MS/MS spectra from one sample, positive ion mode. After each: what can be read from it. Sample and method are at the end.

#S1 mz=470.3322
87.0446   16 <C4H7O2+>, 89.0602   48 <C4H9O2+>, 103.0394   100 <C4H7O3+>, 103.0757   27 <C5H11O2+>, 113.1331   4 <C8H17+>, 117.0914   5 <C6H13O2+>, 131.0704   6 <C6H11O3+>, 133.0861   18 <C6H13O3+>, 147.0653   10 <C6H11O4+>, 147.1014   8 <C7H15O3+>, 157.1583   4 <C10H21O+>, 177.1123   5 <C8H17O4+>, 201.1848   11 <C12H25O2+>, 235.1174   5 <C10H19O6+>, 245.2110   7 <C14H29O3+>, 295.1749   5 <C13H27O7+>, 341.1797   4, 453.3057   6 <C22H45O9+ loss of NH3>
C22H48NO9+; most likely C22H44O9 as [M+NH4]+. No structure assigned. (p = 0.99). RT 9.7 min.
Structure candidates for C22H44O9 [M+NH4]+, most likely first: CCCCCCCCOCCOCCOCCOCCOCCOCCOCC(=O)O (0.47) | something else (0.53)

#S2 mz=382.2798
87.0446   15 <C4H7O2+>, 89.0602   39 <C4H9O2+>, 101.0967   6 <C6H13O+>, 103.0394   94 <C4H7O3+>, 103.0757   75 <C5H11O2+>, 113.1331   5 <C8H17+>, 115.1120   51 <C7H15O+>, 117.0911   49 <C6H13O2+>, 121.0860   13 <C5H13O3+>, 131.0708   10 <C6H11O3+>, 133.0861   16 <C6H13O3+>, 147.0661   7 <C6H11O4+>, 147.1024   8 <C7H15O3+>, 173.1536   100 <C10H21O2+>, 175.1326   11 <C9H19O3+>, 201.1859   9 <C12H25O2+>, 207.1226   13 <C9H19O5+>, 231.1975   6, 235.1196   7, 245.2118   4 <C14H29O3+>, 253.1291   7 <C10H21O7+>, 364.2872   8, 365.2524   11, 365.2920   28
Ion formula probably C18H40NO7+. (p = 0.67). RT 9.7 min.

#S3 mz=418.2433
83.0496   5 <C5H7O+>, 101.0601   10 <C5H9O2+>, 111.0443   27 <C6H7O2+>, 129.0547   19 <C6H9O3+>, 147.0651   8 <C6H11O4+>, 183.1015   7 <C10H15O3+>, 201.1120   64 <C10H17O4+>, 255.1588   7 <C14H23O4+>, 273.1692   7 <C14H25O5+>, 401.2168   100 <C20H33O8+ loss of NH3>
The ion is C20H36NO8+. Likely class: Carboxylic acids and derivatives. (p = 1.00). RT 9.7 min.

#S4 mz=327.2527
79.0548   6 <C6H7+>, 81.0704   14 <C6H9+>, 83.0860   13 <C6H11+>, 93.0702   13 <C7H9+>, 95.0859   16 <C7H11+>, 97.1017   12 <C7H13+>, 98.9844   6, 99.0809   13 <C6H11O+>, 105.0338   24 <C7H5O+>, 107.0857   12 <C8H11+>, 109.1014   15 <C8H13+>, 111.0807   6 <C7H11O+>, 119.0860   8 <C9H11+>, 121.1014   10 <C9H13+>, 123.1169   7 <C9H15+>, 125.0964   8 <C8H13O+>, 127.0156   7, 127.1122   9 <C8H15O+>, 133.1010   9 <C10H13+>, 135.1171   15 <C10H15+>, 141.1273   44 <C9H17O+>, 145.1012   6 <C11H13+>, 147.1169   9 <C11H15+>, 149.1324   7 <C11H17+>, 151.1122   6 <C10H15O+>, 161.1327   10 <C12H17+>, 163.1119   14 <C11H15O+>, 165.0903   5 <C10H13O2+>, 169.1227   15 <C10H17O2+>, 179.1429   9 <C12H19O+>, 227.1043   13, 259.2049   11, 277.2160   50 <C18H29O2+ loss of CH6O2>, 277.2432   6, 295.2265   100 <C18H31O3+ loss of CH4O>, 327.2480   6
C19H35O4+; most likely C19H34O4 as [M+H]+. No structure assigned. (p = 0.98). RT 9.8 min.
Structure candidates for C19H34O4 [M+H]+, most likely first: CCCCCC(=O)CCCC(=O)CCCCCCCC(=O)OC (in silico) (0.09) | methyl 9,12-dioxooctadecanoate, CCCCCCC(=O)CCC(=O)CCCCCCCC(=O)OC (0.07) | something else (0.84)

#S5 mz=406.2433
83.0496   4 <C5H7O+>, 111.0442   22 <C6H7O2+>, 115.0755   10 <C6H11O2+>, 129.0546   9 <C6H9O3+>, 143.0701   15 <C7H11O3+>, 161.0806   11 <C7H13O4+>, 229.1432   100 <C12H21O4+>
C19H36NO8+; most likely C19H32O8 as [M+NH4]+. No structure assigned. (p = 0.99). RT 9.8 min.
Structure candidates for C19H32O8 [M+NH4]+, most likely first: COC(=O)CCCCC(=O)OCC(C)(C)COC(=O)CCCCC(=O)OC (in silico) (0.12) | something else (0.88)

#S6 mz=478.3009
83.0497   8 <C5H7O+>, 101.0600   19 <C5H9O2+>, 111.0444   47 <C6H7O2+>, 115.0753   6 <C6H11O2+>, 129.0546   34 <C6H9O3+>, 143.0702   15 <C7H11O3+>, 147.0651   19 <C6H11O4+>, 161.0808   10 <C7H13O4+>, 201.1119   23 <C10H17O4+>, 215.1277   29 <C11H19O4+>, 229.1433   100 <C12H21O4+>, 243.1588   30 <C13H23O4+>, 273.1696   20 <C14H25O5+>, 301.2007   23 <C16H29O5+>, 401.2166   15 <C20H33O8+ loss of C3H11NO>, 429.2478   15 <C22H37O8+ loss of CH7NO>, 443.2631   16
C23H44NO9+; most likely C23H40O9 as [M+NH4]+. No structure assigned. (p = 0.96). RT 9.8 min.

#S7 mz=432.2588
83.0496   7 <C5H7O+>, 101.0599   23 <C5H9O2+>, 111.0442   52 <C6H7O2+>, 129.0545   51 <C6H9O3+>, 147.0649   31 <C6H11O4+>, 179.1063   6 <C11H15O2+>, 183.1013   10 <C10H15O3+>, 197.1170   5 <C11H17O3+>, 201.1118   43 <C10H17O4+>, 215.1274   35 <C11H19O4+>, 415.2319   100 <C21H35O8+ loss of NH3>
C21H38NO8+; most likely C21H34O8 as [M+NH4]+. No structure assigned. (p = 0.98). RT 9.9 min.

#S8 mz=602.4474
85.1017   17 <C6H13+>, 87.0446   10 <C4H7O2+>, 89.0602   100 <C4H9O2+>, 117.0912   9 <C6H13O2+>, 133.0860   53 <C6H13O3+>, 177.1121   15 <C8H17O4+>, 215.2004   6 <C13H27O2+>, 259.2265   4 <C15H31O3+>
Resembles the [M+NH4]+ spectrum of Polidocanol (CCCCCCCCCCCCOCCOCCOCCOCCOCCOCCOCCOCCOCCO, m/z 600.4681); the precursor differs by +O -CH2. Ion C29H64NO11+, neutral C29H60O11. The formula is firmer than the structure. RT 10.0 min.

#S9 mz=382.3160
85.1017   19 <C6H13+>, 89.0602   100 <C4H9O2+>, 133.0860   60 <C6H13O3+>, 151.0965   4 <C6H15O4+>, 177.1121   11 <C8H17O4+>, 215.2006   6, 239.1488   24 <C10H23O6+>, 365.2897   33 <C19H41O6+ loss of NH3>
C19H44NO6+; most likely C19H40O6 as [M+NH4]+. No structure assigned. (p = 1.00). RT 10.0 min.
Structure candidates for C19H40O6 [M+NH4]+, most likely first: 3,6,9,12,15-Pentaoxatetracosan-1-ol, CCCCCCCCCOCCOCCOCCOCCOCCO (0.30) | CC(C)CCCCCCOCCOCCOCCOCCOCCO (0.05) | CCCCCC(C)CCOCCOCCOCCOCCOCCO (0.03) | something else (0.62)

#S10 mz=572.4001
85.1017   24 <C6H13+>, 87.0445   19 <C4H7O2+>, 89.0602   62 <C4H9O2+>, 103.0394   100 <C4H7O3+>, 103.0758   14 <C5H11O2+>, 117.0913   10 <C6H13O2+>, 131.0704   8 <C6H11O3+>, 133.0860   27 <C6H13O3+>, 147.0660   9 <C6H11O4+>, 147.1013   4 <C7H15O3+>, 177.1126   9 <C8H17O4+>, 215.2003   8 <C13H27O2+>, 259.2269   4 <C15H31O3+>
C27H58NO11+; most likely C27H54O11 as [M+NH4]+. No structure assigned. (p = 0.96). RT 10.0 min.
Structure candidates for C27H54O11 [M+NH4]+, most likely first: CCCCCCCCCOCCOCCOCCOCCOCCOCCOCCOCCOCC(=O)O (in silico) (0.21) | something else (0.79)

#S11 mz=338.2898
85.1017   22 <C6H13+>, 89.0602   100, 91.0545   8 <C7H7+>, 107.0708   7 <C4H11O3+>, 133.0860   41, 151.0964   5 <C6H15O4+>, 177.1119   8, 195.1226   35 <C8H19O5+>, 198.9484   4, 215.2028   5, 321.2634   42 <C17H37O5+ loss of NH3>
C17H40NO5+; most likely C17H36O5 as [M+NH4]+. No structure assigned. Likely class: Organooxygen compounds. (p = 1.00). RT 10.0 min.
Structure candidates for C17H36O5 [M+NH4]+, most likely first: 2-[2-[2-(2-nonoxyethoxy)ethoxy]ethoxy]ethanol, CCCCCCCCCOCCOCCOCCOCCO (0.34) | 2-[2-[2-[2-(7-methyloctoxy)ethoxy]ethoxy]ethoxy]ethanol, CC(C)CCCCCCOCCOCCOCCOCCO (0.06) | something else (0.60)

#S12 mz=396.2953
81.0707   4 <C6H9+>, 85.1017   31 <C6H13+>, 87.0447   24 <C4H7O2+>, 89.0602   68 <C4H9O2+>, 103.0394   100 <C4H7O3+>, 103.0757   96 <C5H11O2+>, 117.0912   12 <C6H13O2+>, 121.0862   15 <C5H13O3+>, 127.1482   5 <C9H19+>, 131.0701   14 <C6H11O3+>, 133.0859   39 <C6H13O3+>, 147.0652   11 <C6H11O4+>, 147.1017   6 <C7H15O3+>, 151.0965   6 <C6H15O4+>, 163.0967   7 <C7H15O4+>, 207.1227   23 <C9H19O5+>, 215.2006   8 <C13H27O2+>, 235.1185   11, 239.1485   6 <C10H23O6+>, 253.1280   13 <C10H21O7+>, 255.0336   4, 259.2276   5 <C15H31O3+>, 267.0810   5, 343.2618   5, 361.1633   5, 379.2674   12, 379.3076   8
C19H42NO7+; most likely C19H38O7 as [M+NH4]+. No structure assigned. (p = 0.99). RT 10.0 min.
Structure candidates for C19H38O7 [M+NH4]+, most likely first: 2-[2-[2-[2-(2-nonoxyethoxy)ethoxy]ethoxy]ethoxy]acetic acid, CCCCCCCCCOCCOCCOCCOCCOCC(=O)O (in silico) (0.18) | something else (0.82)

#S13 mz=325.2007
111.0443   5 <C6H7O2+>, 153.0545   9 <C8H9O3+>, 181.0494   5 <C9H9O4+>, 191.1066   5 <C12H15O2+>, 209.1171   100 <C12H17O3+>, 237.1120   91 <C13H17O4+ loss of C5H12O>, 269.1381   18 <C14H21O5+ loss of C4H8>, 293.1744   8 <C17H25O4+ loss of CH4O>, 325.2019   5 <C18H29O5+ (precursor)>
C18H29O5+; most likely C18H28O5 as [M+H]+. No structure assigned. (p = 0.84). RT 10.1 min.

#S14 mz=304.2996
91.0547   49 <C7H7+>, 212.2372   28 <C14H30N+ loss of C7H8>, 304.2998   100 <C21H38N+ (precursor)>
Benzododecinium, CCCCCCCCCCCC[N+](C)(C)Cc1ccccc1 or a close isomer (C21H38N, [M]+). (p = 0.97). RT 10.1 min.
Structure candidates for C21H38N [M]+, most likely first: Benzododecinium, CCCCCCCCCCCC[N+](C)(C)Cc1ccccc1 (0.97) | something else (0.03)

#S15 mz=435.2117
115.0755   25 <C6H11O2+>, 146.9819   36 <C2H5NaO4P+>, 203.0429   5, 221.0552   9 <C6H15NaO5P+>, 321.1436   100 <C12H27NaO6P+>
C18H37NaO8P+; most likely C18H37O8P as [M+Na]+. No structure assigned. (p = 0.97). RT 10.2 min.
Structure candidates for C18H37O8P [M+Na]+, most likely first: bis(2-butoxyethyl) 2-(4-oxobutoxy)ethyl phosphate, CCCCOCCOP(=O)(OCCOCCCC)OCCOCCCC=O (0.11) | CCCCOCCOP(=O)(OCCOCCCC)OCCOC(=O)CCC (in silico) (0.08) | CCCCOCCOP(=O)(OCCOCCCC)OCCOC(=O)C(C)C (in silico) (0.03) | something else (0.78)

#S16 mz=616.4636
85.1017   23 <C6H13+>, 87.0446   8 <C4H7O2+>, 89.0602   100 <C4H9O2+>, 117.0912   9 <C6H13O2+>, 133.0860   52 <C6H13O3+>, 177.1121   14 <C8H17O4+>, 229.2161   7 <C14H29O2+>, 273.2423   4 <C16H33O3+>, 599.4365   5 <C30H63O11+ loss of NH3>
Level 3: related to the [M+NH4]+ ion of Polidocanol, CCCCCCCCCCCCOCCOCCOCCOCCOCCOCCOCCOCCOCCO, with +O (+15.9949 Da). Formula C30H62O11, [M+NH4]+. Suggests an extra oxygen (hydroxylated or oxidized form). The link is tentative. RT 10.3 min.

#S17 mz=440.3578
85.1017   21 <C6H13+>, 89.0602   100 <C4H9O2+>, 133.0859   53 <C6H13O3+>, 177.1120   16 <C8H17O4+>, 229.2160   8 <C14H29O2+>, 283.1749   15 <C12H27O7+>, 423.3312   20 <C22H47O7+ loss of NH3>
C22H50NO7+; most likely C22H46O7 as [M+NH4]+. No structure assigned. (p = 1.00). RT 10.3 min.
Structure candidates for C22H46O7 [M+NH4]+, most likely first: CCCCCCCCCCOCCOCCOCCOCCOCCOCCO (0.45) | CC(C)CCCCCCCOCCOCCOCCOCCOCCOCCO (0.06) | something else (0.49)

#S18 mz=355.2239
83.0861   19 <C6H11+>, 98.9846   29 <H4O4P+>, 101.0965   21 <C6H13O+>, 124.9999   7 <C2H6O4P+>, 143.0104   17 <C2H8O5P+>, 199.0729   100 <C6H16O5P+>, 255.1354   24 <C10H24O5P+>, 299.1614   12 <C12H28O6P+ loss of C4H8>, 355.2239   7 <C16H36O6P+ (precursor)>
C16H36O6P+; most likely C16H35O6P as [M+H]+. No structure assigned. Likely class: Organic phosphoric acids and derivatives. (p = 0.99). RT 10.3 min.
Structure candidates for C16H35O6P [M+H]+, most likely first: CCCCOCCOP(=O)(OCCCC)OCCOCCCC (in silico) (0.22) | something else (0.78)

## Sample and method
MS platform: Q Exactive
Run details: run type: blank; method: C18 reverse phase, Q Exactive
Dataset: DOM samples from Aruba 2019
